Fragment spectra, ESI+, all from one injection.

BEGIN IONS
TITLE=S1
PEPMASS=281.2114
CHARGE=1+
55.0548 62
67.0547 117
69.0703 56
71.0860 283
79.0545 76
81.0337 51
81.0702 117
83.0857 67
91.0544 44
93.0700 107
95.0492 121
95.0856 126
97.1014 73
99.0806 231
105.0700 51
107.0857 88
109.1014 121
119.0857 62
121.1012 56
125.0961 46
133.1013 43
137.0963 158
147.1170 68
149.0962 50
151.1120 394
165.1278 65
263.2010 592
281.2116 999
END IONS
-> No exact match. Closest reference: FA 18:2;O3 ([M+H-2H2O]+ 293.2111), shifted by -12.0000 (-C). Ion formula C17H29O3+. Treat the relationship as a lead only. RT 4.8 min.
Annotated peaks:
  m/z 55.0548 C4H7+
  m/z 67.0547 C5H7+
  m/z 69.0703 C5H9+
  m/z 71.0860 C5H11+
  m/z 79.0545 C6H7+
  m/z 81.0702 C6H9+
  m/z 83.0857 C6H11+ loss of C11H18O3
  m/z 91.0544 C7H7+ loss of C10H22O3
  m/z 93.0700 C7H9+ loss of C10H20O3
  m/z 95.0492 C6H7O+ loss of C11H22O2
  m/z 95.0856 C7H11+ loss of C10H18O3
  m/z 97.1014 C7H13+ loss of C10H16O3
  m/z 105.0700 C8H9+ loss of C9H20O3
  m/z 107.0857 C8H11+ loss of C9H18O3
  m/z 109.1014 C8H13+ loss of C9H16O3
  m/z 119.0857 C9H11+ loss of C8H18O3
  m/z 121.1012 C9H13+ loss of C8H16O3
  m/z 125.0961 C8H13O+ loss of C9H16O2
  m/z 133.1013 C10H13+ loss of C7H16O3
  m/z 137.0963 C9H13O+ loss of C8H16O2
  m/z 147.1170 C11H15+ loss of C6H14O3
  m/z 149.0962 C10H13O+ loss of C7H16O2
  m/z 151.1120 C10H15O+ loss of C7H14O2
  m/z 263.2010 C17H27O2+ loss of H2O
  m/z 281.2116 precursor

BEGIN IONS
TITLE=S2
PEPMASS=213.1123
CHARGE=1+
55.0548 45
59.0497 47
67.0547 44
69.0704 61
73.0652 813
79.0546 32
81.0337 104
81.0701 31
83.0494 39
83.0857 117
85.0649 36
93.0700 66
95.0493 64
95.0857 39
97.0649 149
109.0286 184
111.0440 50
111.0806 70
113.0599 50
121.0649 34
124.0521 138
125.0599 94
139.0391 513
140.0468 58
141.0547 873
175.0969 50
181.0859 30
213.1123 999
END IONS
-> Ion formula C11H17O4+; adduct and structure open. RT 4.8 min.
Annotated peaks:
  m/z 55.0548 C4H7+ loss of C7H10O4
  m/z 59.0497 C3H7O+ loss of C8H10O3
  m/z 67.0547 C5H7+ loss of C6H10O4
  m/z 69.0704 C5H9+ loss of C6H8O4
  m/z 73.0652 C4H9O+ loss of C7H8O3
  m/z 81.0337 C5H5O+ loss of C6H12O3
  m/z 83.0494 C5H7O+ loss of C6H10O3
  m/z 83.0857 C6H11+ loss of C5H6O4
  m/z 85.0649 C5H9O+ loss of C6H8O3
  m/z 93.0700 C7H9+ loss of C4H8O4
  m/z 95.0493 C6H7O+ loss of C5H10O3
  m/z 95.0857 C7H11+ loss of C4H6O4
  m/z 97.0649 C6H9O+ loss of C5H8O3
  m/z 109.0286 C6H5O2+ loss of C5H12O2
  m/z 111.0440 C6H7O2+ loss of C5H10O2
  m/z 111.0806 C7H11O+ loss of C4H6O3
  m/z 113.0599 C6H9O2+ loss of C5H8O2
  m/z 124.0521 C7H8O2+•
  m/z 125.0599 C7H9O2+ loss of C4H8O2
  m/z 139.0391 C7H7O3+ loss of C4H10O
  m/z 141.0547 C7H9O3+ loss of C4H8O
  m/z 175.0969 C8H15O4+ loss of C3H2
  m/z 213.1123 precursor

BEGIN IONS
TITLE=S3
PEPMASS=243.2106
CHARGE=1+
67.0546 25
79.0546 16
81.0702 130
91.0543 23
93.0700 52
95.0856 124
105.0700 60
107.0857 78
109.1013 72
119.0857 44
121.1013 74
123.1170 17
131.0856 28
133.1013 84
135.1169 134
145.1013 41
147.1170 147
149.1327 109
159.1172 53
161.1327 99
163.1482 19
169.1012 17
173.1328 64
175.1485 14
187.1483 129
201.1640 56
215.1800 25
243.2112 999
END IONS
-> Ion formula C18H27+; adduct and structure open. RT 4.8 min.
Annotated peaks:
  m/z 67.0546 C5H7+ loss of C13H20
  m/z 79.0546 C6H7+ loss of C12H20
  m/z 81.0702 C6H9+ loss of C12H18
  m/z 91.0543 C7H7+ loss of C11H20
  m/z 93.0700 C7H9+ loss of C11H18
  m/z 95.0856 C7H11+ loss of C11H16
  m/z 105.0700 C8H9+ loss of C10H18
  m/z 107.0857 C8H11+ loss of C10H16
  m/z 109.1013 C8H13+ loss of C10H14
  m/z 119.0857 C9H11+ loss of C9H16
  m/z 121.1013 C9H13+ loss of C9H14
  m/z 123.1170 C9H15+ loss of C9H12
  m/z 131.0856 C10H11+ loss of C8H16
  m/z 133.1013 C10H13+ loss of C8H14
  m/z 135.1169 C10H15+ loss of C8H12
  m/z 145.1013 C11H13+ loss of C7H14
  m/z 147.1170 C11H15+ loss of C7H12
  m/z 149.1327 C11H17+ loss of C7H10
  m/z 159.1172 C12H15+ loss of C6H12
  m/z 161.1327 C12H17+ loss of C6H10
  m/z 163.1482 C12H19+ loss of C6H8
  m/z 173.1328 C13H17+ loss of C5H10
  m/z 175.1485 C13H19+ loss of C5H8
  m/z 187.1483 C14H19+ loss of C4H8
  m/z 201.1640 C15H21+ loss of C3H6
  m/z 215.1800 C16H23+ loss of C2H4
  m/z 243.2112 precursor

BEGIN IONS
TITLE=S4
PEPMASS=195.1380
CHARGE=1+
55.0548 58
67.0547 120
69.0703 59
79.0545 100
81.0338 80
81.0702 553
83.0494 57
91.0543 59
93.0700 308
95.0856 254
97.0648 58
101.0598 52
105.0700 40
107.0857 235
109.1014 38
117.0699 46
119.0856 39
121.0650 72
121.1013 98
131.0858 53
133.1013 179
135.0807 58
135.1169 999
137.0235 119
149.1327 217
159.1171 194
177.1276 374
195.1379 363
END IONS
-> Ion formula C12H19O2+; adduct and structure open. RT 4.8 min.
Annotated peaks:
  m/z 55.0548 C4H7+ loss of C8H12O2
  m/z 67.0547 C5H7+ loss of C7H12O2
  m/z 69.0703 C5H9+ loss of C7H10O2
  m/z 79.0545 C6H7+ loss of C6H12O2
  m/z 81.0338 C5H5O+ loss of C7H14O
  m/z 81.0702 C6H9+ loss of C6H10O2
  m/z 83.0494 C5H7O+ loss of C7H12O
  m/z 91.0543 C7H7+ loss of C5H12O2
  m/z 93.0700 C7H9+ loss of C5H10O2
  m/z 95.0856 C7H11+ loss of C5H8O2
  m/z 97.0648 C6H9O+ loss of C6H10O
  m/z 101.0598 C5H9O2+ loss of C7H10
  m/z 107.0857 C8H11+ loss of C4H8O2
  m/z 117.0699 C9H9+ loss of C3H10O2
  m/z 121.0650 C8H9O+ loss of C4H10O
  m/z 121.1013 C9H13+ loss of C3H6O2
  m/z 131.0858 C10H11+ loss of C2H8O2
  m/z 133.1013 C10H13+ loss of C2H6O2
  m/z 135.0807 C9H11O+ loss of C3H8O
  m/z 135.1169 C10H15+ loss of C2H4O2
  m/z 149.1327 C11H17+ loss of CH2O2
  m/z 159.1171 C12H15+ loss of 2 H2O
  m/z 177.1276 C12H17O+ loss of H2O
  m/z 195.1379 precursor

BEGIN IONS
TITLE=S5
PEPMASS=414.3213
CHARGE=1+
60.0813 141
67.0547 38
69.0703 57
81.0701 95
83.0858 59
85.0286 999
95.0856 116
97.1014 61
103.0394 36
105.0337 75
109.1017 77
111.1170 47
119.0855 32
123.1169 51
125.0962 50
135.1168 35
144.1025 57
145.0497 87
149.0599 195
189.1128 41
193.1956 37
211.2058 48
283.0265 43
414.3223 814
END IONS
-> Level 3: CAR 16:1;O | C23H43NO5 | [M+H]+. RT 4.8 min.
Annotated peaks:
  m/z 60.0813 C3H10N+
  m/z 69.0703 C5H9+
  m/z 81.0701 C6H9+
  m/z 83.0858 C6H11+
  m/z 85.0286 C4H5O2+
  m/z 95.0856 C7H11+
  m/z 97.1014 C7H13+
  m/z 105.0337 C7H5O+
  m/z 109.1017 C8H13+
  m/z 111.1170 C8H15+
  m/z 123.1169 C9H15+
  m/z 125.0962 C8H13O+
  m/z 144.1025 C7H14NO2+
  m/z 145.0497 C6H9O4+
  m/z 149.0599 C9H9O2+
  m/z 189.1128 C9H17O4+
  m/z 211.2058 C14H27O+
  m/z 414.3223 precursor

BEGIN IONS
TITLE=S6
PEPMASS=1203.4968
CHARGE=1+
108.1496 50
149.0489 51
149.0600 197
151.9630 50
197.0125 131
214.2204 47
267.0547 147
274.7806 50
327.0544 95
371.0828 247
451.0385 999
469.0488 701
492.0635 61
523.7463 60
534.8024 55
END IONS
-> No annotation. RT 4.9 min.

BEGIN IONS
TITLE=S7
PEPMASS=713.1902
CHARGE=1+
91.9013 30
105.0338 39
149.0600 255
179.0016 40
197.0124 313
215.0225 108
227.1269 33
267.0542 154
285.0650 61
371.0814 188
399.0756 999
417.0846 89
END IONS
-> Not annotated. RT 4.9 min.

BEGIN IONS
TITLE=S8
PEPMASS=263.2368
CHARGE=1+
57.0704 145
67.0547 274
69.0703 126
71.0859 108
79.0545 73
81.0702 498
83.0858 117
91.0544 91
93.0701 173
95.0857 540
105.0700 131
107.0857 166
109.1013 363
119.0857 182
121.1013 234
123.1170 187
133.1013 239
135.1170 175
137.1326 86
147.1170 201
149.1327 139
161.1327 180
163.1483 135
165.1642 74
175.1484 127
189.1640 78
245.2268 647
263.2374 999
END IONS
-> Ion formula C18H31O+; adduct and structure open. Likely class: Fatty Acyls. RT 4.9 min.
Annotated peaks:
  m/z 57.0704 C4H9+
  m/z 67.0547 C5H7+ loss of C13H24O
  m/z 69.0703 C5H9+ loss of C13H22O
  m/z 71.0859 C5H11+ loss of C13H20O
  m/z 79.0545 C6H7+ loss of C12H24O
  m/z 81.0702 C6H9+ loss of C12H22O
  m/z 83.0858 C6H11+ loss of C12H20O
  m/z 91.0544 C7H7+ loss of C11H24O
  m/z 93.0701 C7H9+ loss of C11H22O
  m/z 95.0857 C7H11+ loss of C11H20O
  m/z 105.0700 C8H9+ loss of C10H22O
  m/z 107.0857 C8H11+ loss of C10H20O
  m/z 109.1013 C8H13+ loss of C10H18O
  m/z 119.0857 C9H11+ loss of C9H20O
  m/z 121.1013 C9H13+ loss of C9H18O
  m/z 123.1170 C9H15+ loss of C9H16O
  m/z 133.1013 C10H13+ loss of C8H18O
  m/z 135.1170 C10H15+ loss of C8H16O
  m/z 137.1326 C10H17+ loss of C8H14O
  m/z 147.1170 C11H15+ loss of C7H16O
  m/z 149.1327 C11H17+ loss of C7H14O
  m/z 161.1327 C12H17+ loss of C6H14O
  m/z 163.1483 C12H19+ loss of C6H12O
  m/z 165.1642 C12H21+ loss of C6H10O
  m/z 175.1484 C13H19+ loss of C5H12O
  m/z 189.1640 C14H21+ loss of C4H10O
  m/z 245.2268 C18H29+ loss of H2O
  m/z 263.2374 precursor

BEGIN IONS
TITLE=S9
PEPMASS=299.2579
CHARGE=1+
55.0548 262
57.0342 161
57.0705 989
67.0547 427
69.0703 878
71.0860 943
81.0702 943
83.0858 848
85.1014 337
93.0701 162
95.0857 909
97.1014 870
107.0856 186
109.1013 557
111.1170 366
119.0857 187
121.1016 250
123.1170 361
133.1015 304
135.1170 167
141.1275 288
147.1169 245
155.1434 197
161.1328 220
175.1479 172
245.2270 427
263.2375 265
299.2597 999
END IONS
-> Ion formula C18H35O3+; adduct and structure open. Likely class: Fatty Acyls. RT 4.9 min.
Annotated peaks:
  m/z 55.0548 C4H7+
  m/z 57.0342 C3H5O+
  m/z 57.0705 C4H9+
  m/z 67.0547 C5H7+
  m/z 69.0703 C5H9+
  m/z 71.0860 C5H11+
  m/z 81.0702 C6H9+
  m/z 83.0858 C6H11+
  m/z 85.1014 C6H13+
  m/z 93.0701 C7H9+
  m/z 95.0857 C7H11+
  m/z 97.1014 C7H13+
  m/z 107.0856 C8H11+ loss of C10H24O3
  m/z 109.1013 C8H13+ loss of C10H22O3
  m/z 111.1170 C8H15+ loss of C10H20O3
  m/z 119.0857 C9H11+ loss of C9H24O3
  m/z 121.1016 C9H13+ loss of C9H22O3
  m/z 123.1170 C9H15+ loss of C9H20O3
  m/z 133.1015 C10H13+ loss of C8H22O3
  m/z 135.1170 C10H15+ loss of C8H20O3
  m/z 141.1275 C9H17O+ loss of C9H18O2
  m/z 147.1169 C11H15+ loss of C7H20O3
  m/z 155.1434 C10H19O+ loss of C8H16O2
  m/z 161.1328 C12H17+ loss of C6H18O3
  m/z 245.2270 C18H29+ loss of 3 H2O
  m/z 263.2375 C18H31O+ loss of 2 H2O
  m/z 299.2597 precursor

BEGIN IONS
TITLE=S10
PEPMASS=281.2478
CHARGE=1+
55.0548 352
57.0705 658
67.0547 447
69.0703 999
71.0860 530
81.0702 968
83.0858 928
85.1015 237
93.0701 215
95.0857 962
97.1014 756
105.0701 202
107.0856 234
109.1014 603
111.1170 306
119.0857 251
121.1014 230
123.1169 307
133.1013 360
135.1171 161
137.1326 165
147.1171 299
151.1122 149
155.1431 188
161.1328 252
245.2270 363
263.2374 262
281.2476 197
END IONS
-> Ion formula C18H33O2+; adduct and structure open. Likely class: Fatty Acyls. RT 4.9 min.
Annotated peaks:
  m/z 55.0548 C4H7+
  m/z 57.0705 C4H9+
  m/z 67.0547 C5H7+
  m/z 69.0703 C5H9+
  m/z 71.0860 C5H11+
  m/z 81.0702 C6H9+
  m/z 83.0858 C6H11+ loss of C12H22O2
  m/z 85.1015 C6H13+ loss of C12H20O2
  m/z 93.0701 C7H9+ loss of C11H24O2
  m/z 95.0857 C7H11+ loss of C11H22O2
  m/z 97.1014 C7H13+ loss of C11H20O2
  m/z 105.0701 C8H9+ loss of C10H24O2
  m/z 107.0856 C8H11+ loss of C10H22O2
  m/z 109.1014 C8H13+ loss of C10H20O2
  m/z 111.1170 C8H15+ loss of C10H18O2
  m/z 119.0857 C9H11+ loss of C9H22O2
  m/z 121.1014 C9H13+ loss of C9H20O2
  m/z 123.1169 C9H15+ loss of C9H18O2
  m/z 133.1013 C10H13+ loss of C8H20O2
  m/z 135.1171 C10H15+ loss of C8H18O2
  m/z 137.1326 C10H17+ loss of C8H16O2
  m/z 147.1171 C11H15+ loss of C7H18O2
  m/z 151.1122 C10H15O+ loss of C8H18O
  m/z 155.1431 C10H19O+ loss of C8H14O
  m/z 245.2270 C18H29+ loss of 2 H2O
  m/z 263.2374 C18H31O+ loss of H2O
  m/z 281.2476 precursor

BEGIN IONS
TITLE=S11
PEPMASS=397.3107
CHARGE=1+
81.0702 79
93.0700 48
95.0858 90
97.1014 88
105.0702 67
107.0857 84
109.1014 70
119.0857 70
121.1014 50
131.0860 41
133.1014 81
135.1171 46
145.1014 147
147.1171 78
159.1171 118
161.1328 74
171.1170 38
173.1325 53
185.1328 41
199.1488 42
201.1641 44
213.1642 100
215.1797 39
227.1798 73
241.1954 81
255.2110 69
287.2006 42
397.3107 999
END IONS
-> Ion formula C27H41O2+; adduct and structure open. RT 5.0 min.
Annotated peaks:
  m/z 81.0702 C6H9+
  m/z 93.0700 C7H9+
  m/z 95.0858 C7H11+
  m/z 97.1014 C7H13+
  m/z 105.0702 C8H9+
  m/z 107.0857 C8H11+
  m/z 109.1014 C8H13+
  m/z 119.0857 C9H11+
  m/z 121.1014 C9H13+
  m/z 131.0860 C10H11+
  m/z 133.1014 C10H13+
  m/z 135.1171 C10H15+
  m/z 145.1014 C11H13+
  m/z 147.1171 C11H15+
  m/z 159.1171 C12H15+
  m/z 161.1328 C12H17+
  m/z 171.1170 C13H15+
  m/z 173.1325 C13H17+
  m/z 185.1328 C14H17+
  m/z 199.1488 C15H19+ loss of C12H22O2
  m/z 201.1641 C15H21+ loss of C12H20O2
  m/z 213.1642 C16H21+ loss of C11H20O2
  m/z 215.1797 C16H23+ loss of C11H18O2
  m/z 227.1798 C17H23+ loss of C10H18O2
  m/z 241.1954 C18H25+ loss of C9H16O2
  m/z 255.2110 C19H27+ loss of C8H14O2
  m/z 287.2006 C19H27O2+ loss of C8H14
  m/z 397.3107 precursor

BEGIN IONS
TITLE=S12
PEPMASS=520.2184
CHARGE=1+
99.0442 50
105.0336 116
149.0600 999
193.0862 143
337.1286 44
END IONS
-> Ion C26H34NO10+, likely [M+NH4]+ of C26H30O10; structure open. RT 5.0 min.
Possible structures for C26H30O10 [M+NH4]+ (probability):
  O=C(CCC(=O)OCCOCCOC(=O)c1ccccc1)OCCOCCOC(=O)c1ccccc1 (in silico), p=0.23
  something else, p=0.77
Annotated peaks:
  m/z 99.0442 C5H7O2+
  m/z 105.0336 C7H5O+
  m/z 149.0600 C9H9O2+
  m/z 193.0862 C11H13O3+
  m/z 337.1286 C17H21O7+ loss of C9H13NO3

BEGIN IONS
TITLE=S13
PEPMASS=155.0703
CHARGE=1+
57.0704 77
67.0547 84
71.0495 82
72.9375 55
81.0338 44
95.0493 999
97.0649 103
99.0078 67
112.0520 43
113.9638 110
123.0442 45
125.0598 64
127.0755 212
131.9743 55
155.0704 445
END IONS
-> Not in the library, but it fragments like 3,4-Dimethoxy-5-hydroxybenzaldehyde (COc1cc(C=O)cc(O)c1OC) offset by -27.9949 = -CO. Formula C8H10O3, [M+H]+. The scaffold is a hypothesis. RT 5.0 min.
Annotated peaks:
  m/z 67.0547 C5H7+ loss of C3H4O3
  m/z 95.0493 C6H7O+ loss of C2H4O2
  m/z 123.0442 C7H7O2+ loss of CH4O
  m/z 127.0755 C7H11O2+ loss of CO
  m/z 155.0704 precursor

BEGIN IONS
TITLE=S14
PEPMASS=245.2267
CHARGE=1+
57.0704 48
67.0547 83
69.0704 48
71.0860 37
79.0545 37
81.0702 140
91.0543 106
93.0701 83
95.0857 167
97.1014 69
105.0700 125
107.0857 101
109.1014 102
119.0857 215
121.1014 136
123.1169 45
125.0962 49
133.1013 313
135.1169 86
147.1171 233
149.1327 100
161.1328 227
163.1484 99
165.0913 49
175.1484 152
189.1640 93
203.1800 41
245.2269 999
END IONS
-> Ion formula C18H29+; adduct and structure open. RT 5.0 min.
Annotated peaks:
  m/z 57.0704 C4H9+ loss of C14H20
  m/z 67.0547 C5H7+ loss of C13H22
  m/z 69.0704 C5H9+ loss of C13H20
  m/z 71.0860 C5H11+ loss of C13H18
  m/z 79.0545 C6H7+ loss of C12H22
  m/z 81.0702 C6H9+ loss of C12H20
  m/z 91.0543 C7H7+ loss of C11H22
  m/z 93.0701 C7H9+ loss of C11H20
  m/z 95.0857 C7H11+ loss of C11H18
  m/z 97.1014 C7H13+ loss of C11H16
  m/z 105.0700 C8H9+ loss of C10H20
  m/z 107.0857 C8H11+ loss of C10H18
  m/z 109.1014 C8H13+ loss of C10H16
  m/z 119.0857 C9H11+ loss of C9H18
  m/z 121.1014 C9H13+ loss of C9H16
  m/z 123.1169 C9H15+ loss of C9H14
  m/z 133.1013 C10H13+ loss of C8H16
  m/z 135.1169 C10H15+ loss of C8H14
  m/z 147.1171 C11H15+ loss of C7H14
  m/z 149.1327 C11H17+ loss of C7H12
  m/z 161.1328 C12H17+ loss of C6H12
  m/z 163.1484 C12H19+ loss of C6H10
  m/z 175.1484 C13H19+ loss of C5H10
  m/z 189.1640 C14H21+ loss of C4H8
  m/z 203.1800 C15H23+ loss of C3H6
  m/z 245.2269 precursor

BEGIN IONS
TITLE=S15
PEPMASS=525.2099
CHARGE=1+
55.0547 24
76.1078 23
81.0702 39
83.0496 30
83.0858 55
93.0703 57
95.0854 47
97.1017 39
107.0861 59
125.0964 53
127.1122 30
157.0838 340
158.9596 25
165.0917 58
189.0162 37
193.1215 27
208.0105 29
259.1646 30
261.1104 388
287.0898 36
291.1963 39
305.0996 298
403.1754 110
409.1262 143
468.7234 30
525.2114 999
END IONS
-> Ion C27H34NaO9+, likely [M+Na]+ of C27H34O9; structure open. RT 5.1 min.
Annotated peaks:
  m/z 55.0547 C4H7+
  m/z 81.0702 C6H9+
  m/z 83.0496 C5H7O+
  m/z 83.0858 C6H11+
  m/z 93.0703 C7H9+
  m/z 95.0854 C7H11+
  m/z 97.1017 C7H13+
  m/z 107.0861 C8H11+
  m/z 125.0964 C8H13O+
  m/z 127.1122 C8H15O+
  m/z 157.0838 C6H14NaO3+
  m/z 165.0917 C10H13O2+
  m/z 189.0162 C8H6NaO4+
  m/z 261.1104 C13H18NaO4+
  m/z 287.0898 C14H16NaO5+
  m/z 291.1963 C18H27O3+
  m/z 305.0996 C14H18NaO6+
  m/z 403.1754 C22H27O7+ loss of C5H7NaO2
  m/z 409.1262 C21H22NaO7+ loss of C6H12O2
  m/z 525.2114 precursor

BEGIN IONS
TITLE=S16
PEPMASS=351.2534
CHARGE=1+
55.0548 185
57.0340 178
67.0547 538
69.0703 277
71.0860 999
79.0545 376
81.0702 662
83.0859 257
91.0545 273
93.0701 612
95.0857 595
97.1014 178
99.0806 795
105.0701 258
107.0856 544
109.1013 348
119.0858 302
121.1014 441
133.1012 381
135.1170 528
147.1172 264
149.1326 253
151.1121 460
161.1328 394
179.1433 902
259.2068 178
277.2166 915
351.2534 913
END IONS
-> Ion formula C21H35O4+; adduct and structure open. RT 5.1 min.
Annotated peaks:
  m/z 55.0548 C4H7+
  m/z 57.0340 C3H5O+
  m/z 67.0547 C5H7+
  m/z 69.0703 C5H9+
  m/z 71.0860 C5H11+
  m/z 79.0545 C6H7+
  m/z 81.0702 C6H9+
  m/z 83.0859 C6H11+
  m/z 91.0545 C7H7+
  m/z 93.0701 C7H9+
  m/z 95.0857 C7H11+
  m/z 97.1014 C7H13+
  m/z 99.0806 C6H11O+
  m/z 105.0701 C8H9+
  m/z 107.0856 C8H11+
  m/z 109.1013 C8H13+
  m/z 119.0858 C9H11+
  m/z 121.1014 C9H13+
  m/z 133.1012 C10H13+
  m/z 135.1170 C10H15+
  m/z 147.1172 C11H15+
  m/z 149.1326 C11H17+
  m/z 151.1121 C10H15O+
  m/z 161.1328 C12H17+ loss of C9H18O4
  m/z 179.1433 C12H19O+ loss of C9H16O3
  m/z 259.2068 C18H27O+ loss of C3H8O3
  m/z 277.2166 C18H29O2+ loss of C3H6O2
  m/z 351.2534 precursor

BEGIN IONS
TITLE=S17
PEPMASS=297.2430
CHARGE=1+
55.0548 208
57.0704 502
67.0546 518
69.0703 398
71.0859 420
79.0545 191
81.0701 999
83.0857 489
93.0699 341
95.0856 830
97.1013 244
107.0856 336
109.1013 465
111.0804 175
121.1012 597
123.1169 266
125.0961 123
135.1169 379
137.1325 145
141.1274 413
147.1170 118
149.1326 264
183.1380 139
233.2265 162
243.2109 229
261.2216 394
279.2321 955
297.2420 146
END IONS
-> Ion formula C18H33O3+; adduct and structure open. RT 5.1 min.
Annotated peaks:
  m/z 55.0548 C4H7+
  m/z 57.0704 C4H9+
  m/z 67.0546 C5H7+
  m/z 69.0703 C5H9+
  m/z 71.0859 C5H11+
  m/z 79.0545 C6H7+
  m/z 81.0701 C6H9+
  m/z 83.0857 C6H11+
  m/z 93.0699 C7H9+
  m/z 95.0856 C7H11+
  m/z 97.1013 C7H13+
  m/z 107.0856 C8H11+ loss of C10H22O3
  m/z 109.1013 C8H13+ loss of C10H20O3
  m/z 111.0804 C7H11O+ loss of C11H22O2
  m/z 121.1012 C9H13+ loss of C9H20O3
  m/z 123.1169 C9H15+ loss of C9H18O3
  m/z 125.0961 C8H13O+ loss of C10H20O2
  m/z 135.1169 C10H15+ loss of C8H18O3
  m/z 137.1325 C10H17+ loss of C8H16O3
  m/z 141.1274 C9H17O+ loss of C9H16O2
  m/z 147.1170 C11H15+ loss of C7H18O3
  m/z 149.1326 C11H17+ loss of C7H16O3
  m/z 183.1380 C11H19O2+ loss of C7H14O
  m/z 233.2265 C17H29+ loss of CH2O2 + H2O
  m/z 243.2109 C18H27+ loss of 3 H2O
  m/z 261.2216 C18H29O+ loss of 2 H2O
  m/z 279.2321 C18H31O2+ loss of H2O
  m/z 297.2420 precursor

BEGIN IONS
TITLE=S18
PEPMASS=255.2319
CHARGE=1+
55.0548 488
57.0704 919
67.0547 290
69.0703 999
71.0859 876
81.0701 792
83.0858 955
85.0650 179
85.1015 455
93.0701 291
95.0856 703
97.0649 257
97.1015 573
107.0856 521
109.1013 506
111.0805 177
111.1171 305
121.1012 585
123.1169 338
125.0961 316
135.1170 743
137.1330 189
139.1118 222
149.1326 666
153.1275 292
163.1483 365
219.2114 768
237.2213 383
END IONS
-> Ion formula C16H31O2+; adduct and structure open. RT 5.1 min.
Annotated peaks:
  m/z 55.0548 C4H7+
  m/z 57.0704 C4H9+ loss of C12H22O2
  m/z 67.0547 C5H7+ loss of C11H24O2
  m/z 69.0703 C5H9+ loss of C11H22O2
  m/z 71.0859 C5H11+ loss of C11H20O2
  m/z 81.0701 C6H9+ loss of C10H22O2
  m/z 83.0858 C6H11+ loss of C10H20O2
  m/z 85.0650 C5H9O+ loss of C11H22O
  m/z 85.1015 C6H13+ loss of C10H18O2
  m/z 93.0701 C7H9+ loss of C9H22O2
  m/z 95.0856 C7H11+ loss of C9H20O2
  m/z 97.0649 C6H9O+ loss of C10H22O
  m/z 97.1015 C7H13+ loss of C9H18O2
  m/z 107.0856 C8H11+ loss of C8H20O2
  m/z 109.1013 C8H13+ loss of C8H18O2
  m/z 111.0805 C7H11O+ loss of C9H20O
  m/z 111.1171 C8H15+ loss of C8H16O2
  m/z 121.1012 C9H13+ loss of C7H18O2
  m/z 123.1169 C9H15+ loss of C7H16O2
  m/z 125.0961 C8H13O+ loss of C8H18O
  m/z 135.1170 C10H15+ loss of C6H16O2
  m/z 137.1330 C10H17+ loss of C6H14O2
  m/z 139.1118 C9H15O+ loss of C7H16O
  m/z 153.1275 C10H17O+ loss of C6H14O
  m/z 219.2114 C16H27+ loss of 2 H2O
  m/z 237.2213 C16H29O+ loss of H2O

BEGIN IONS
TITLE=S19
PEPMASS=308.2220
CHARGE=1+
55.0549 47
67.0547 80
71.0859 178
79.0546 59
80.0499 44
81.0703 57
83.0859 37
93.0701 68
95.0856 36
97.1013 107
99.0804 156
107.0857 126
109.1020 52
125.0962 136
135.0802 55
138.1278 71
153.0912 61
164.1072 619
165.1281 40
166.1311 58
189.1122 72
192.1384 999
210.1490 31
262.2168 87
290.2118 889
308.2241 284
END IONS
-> Ion C18H30NO3+, likely [M+H]+ of C18H29NO3; structure open. RT 5.1 min.
Annotated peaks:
  m/z 55.0549 C4H7+
  m/z 67.0547 C5H7+
  m/z 71.0859 C5H11+
  m/z 79.0546 C6H7+
  m/z 80.0499 C5H6N+
  m/z 81.0703 C6H9+
  m/z 93.0701 C7H9+
  m/z 97.1013 C7H13+
  m/z 99.0804 C6H11O+
  m/z 107.0857 C8H11+
  m/z 109.1020 C8H13+ loss of C10H17NO3
  m/z 125.0962 C8H13O+ loss of C10H17NO2
  m/z 135.0802 C9H11O+ loss of C9H19NO2
  m/z 138.1278 C9H16N+ loss of C9H14O3
  m/z 153.0912 C9H13O2+ loss of C9H17NO
  m/z 164.1072 C10H14NO+ loss of C8H16O2
  m/z 165.1281 C11H17O+ loss of C7H13NO2
  m/z 192.1384 C12H18NO+ loss of C6H12O2
  m/z 262.2168 C17H28NO+ loss of CH2O2
  m/z 290.2118 C18H28NO2+ loss of H2O
  m/z 308.2241 precursor

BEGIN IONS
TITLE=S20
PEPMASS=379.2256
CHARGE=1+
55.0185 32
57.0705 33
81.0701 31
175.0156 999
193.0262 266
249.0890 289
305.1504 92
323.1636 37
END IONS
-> No confident match or formula. RT 5.1 min.

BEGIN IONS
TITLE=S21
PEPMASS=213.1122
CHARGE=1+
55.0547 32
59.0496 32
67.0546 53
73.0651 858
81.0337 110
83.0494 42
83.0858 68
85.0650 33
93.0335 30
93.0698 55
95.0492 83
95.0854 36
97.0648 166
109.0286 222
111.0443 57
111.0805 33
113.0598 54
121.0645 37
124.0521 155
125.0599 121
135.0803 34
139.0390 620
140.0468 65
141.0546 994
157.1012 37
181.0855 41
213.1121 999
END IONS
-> Ion formula C11H17O4+; adduct and structure open. RT 5.2 min.
Annotated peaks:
  m/z 67.0546 C5H7+ loss of C6H10O4
  m/z 73.0651 C4H9O+ loss of C7H8O3
  m/z 81.0337 C5H5O+ loss of C6H12O3
  m/z 83.0494 C5H7O+ loss of C6H10O3
  m/z 83.0858 C6H11+ loss of C5H6O4
  m/z 93.0698 C7H9+ loss of C4H8O4
  m/z 95.0492 C6H7O+ loss of C5H10O3
  m/z 97.0648 C6H9O+ loss of C5H8O3
  m/z 109.0286 C6H5O2+ loss of C5H12O2
  m/z 111.0443 C6H7O2+ loss of C5H10O2
  m/z 113.0598 C6H9O2+ loss of C5H8O2
  m/z 124.0521 C7H8O2+•
  m/z 125.0599 C7H9O2+ loss of C4H8O2
  m/z 139.0390 C7H7O3+ loss of C4H10O
  m/z 141.0546 C7H9O3+ loss of C4H8O
  m/z 181.0855 C10H13O3+ loss of CH4O
  m/z 213.1121 precursor

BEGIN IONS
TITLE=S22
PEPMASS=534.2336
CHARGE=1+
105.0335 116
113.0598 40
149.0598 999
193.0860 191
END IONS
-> Ion C27H36NO10+, likely [M+NH4]+ of C27H32O10; structure open. Likely class: Benzene and substituted derivatives. RT 5.2 min.
Possible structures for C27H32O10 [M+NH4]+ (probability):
  O=C(CCCC(=O)OCCOCCOC(=O)c1ccccc1)OCCOCCOC(=O)c1ccccc1 (in silico), p=0.20
  something else, p=0.80
Annotated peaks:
  m/z 105.0335 C7H5O+
  m/z 113.0598 C6H9O2+
  m/z 149.0598 C9H9O2+
  m/z 193.0860 C11H13O3+

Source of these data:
Species: Homo sapiens
Acquired on: Q Exactive
Preparation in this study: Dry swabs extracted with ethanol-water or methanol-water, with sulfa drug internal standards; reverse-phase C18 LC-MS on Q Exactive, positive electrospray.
Sample metadata: treatment: bacteriophage therapy with antibiotics; time: day 33; material: feces swab; clinical group: Staphylococcus aureus device infection; method: C18 reverse phase, positive ESI, Q Exactive; extract: ethanol-water (9:1)
Study: Bacteriophage
Keywords: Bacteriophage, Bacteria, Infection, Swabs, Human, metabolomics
